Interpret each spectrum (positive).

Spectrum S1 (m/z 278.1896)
278.190 100 precursor
233.132 33 C18H17+ (loss of C2H7N)
117.068 17
218.107 14 C17H14+•
105.069 12 C8H9+ (loss of C12H15N)
234.133 12
191.086 11 C15H11+ (loss of C5H13N)
91.055 10 C7H7+ (loss of C13H17N)
179.083 7
203.083 6
Ion formula C20H24N+; adduct and structure open. Retention 4.2 min.

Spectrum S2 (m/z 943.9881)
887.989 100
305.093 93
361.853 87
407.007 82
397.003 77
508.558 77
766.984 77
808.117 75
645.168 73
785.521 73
No confident match or formula. Retention 0.9 min.

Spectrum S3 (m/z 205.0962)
188.070 100 C11H10NO2+ (loss of NH3)
146.060 47 C9H8NO+ (loss of C2H5NO)
205.095 26 precursor
189.071 22
144.081 16 C10H10N+ (loss of CH3NO2)
159.090 9 C10H11N2+ (loss of CH2O2)
104.012 7
132.080 7 C9H10N+ (loss of C2H3NO2)
189.997 7
178.042 6
Tentative: Tryptophan (C11H12N2O2, [M+H]+), NC(Cc1c[nH]c2ccccc12)C(=O)O, or a close isomer. The isomer O=C(O)CNCc1c[nH]c2ccccc12 fits about as well. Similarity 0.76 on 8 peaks. Retention 0.9 min.

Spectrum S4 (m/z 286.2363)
104.071 100 C4H10NO2+ (loss of C12H22O)
286.238 92 precursor
268.226 24 C16H30NO2+ (loss of H2O)
86.059 6 C4H8NO+
183.173 6 C12H23O+ (loss of C4H9NO2)
105.072 5
95.084 5 C7H11+ (loss of C9H21NO3)
109.101 3 C8H13+ (loss of C8H19NO3)
184.180 2
123.114 2
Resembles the [M+H]+ spectrum of Thr-C12:0 (CCCCCCCCCCCC(=O)NC(C(=O)O)C(C)O, m/z 302.2326); the precursor differs by -O. Likely C16H31NO3, observed as [M+H]+. Likely change: one oxygen fewer (a deoxy form). The link is tentative. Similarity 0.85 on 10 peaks. Retention 5.9 min.

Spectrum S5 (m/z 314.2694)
278.248 100 C18H32NO+ (loss of 2 H2O)
248.245 16
95.083 15
248.236 12 C17H30N+ (loss of CH6O3)
279.260 10
296.259 10 C18H34NO2+ (loss of H2O)
121.104 10
177.131 10
91.056 9
261.240 9 C15H33O3+ (loss of C3H3N)
Ion formula C18H36NO3+; adduct and structure open. Retention 4.8 min.

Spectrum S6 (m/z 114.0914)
114.091 100 precursor
96.080 13 C6H10N+ (loss of H2O)
95.089 11
Ion C6H12NO+, likely [M+H]+ of C6H11NO; structure open. Retention 5.5 min.

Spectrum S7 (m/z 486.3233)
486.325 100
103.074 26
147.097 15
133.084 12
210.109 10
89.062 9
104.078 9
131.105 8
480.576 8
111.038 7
No annotation. Retention 4.1 min.

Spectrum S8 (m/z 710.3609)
177.116 100
124.077 84 C4H11FNO2+
251.118 84
440.249 76
173.073 73 C4H11F2N2O3+
692.370 71
207.137 66
197.130 64 C7H18FN2O3+
457.184 64
259.122 63
Formula only (level 4): C40H45F2N7O3, [M+H]+. Retention 5.0 min.

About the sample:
Organism or sample type: Homo sapiens
Mass spectrometer: maXis
Material: skin swab, ring finger
Clinical group: healthy
Method: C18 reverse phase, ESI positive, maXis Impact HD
Extract: ethanol-water (1:1)
Study: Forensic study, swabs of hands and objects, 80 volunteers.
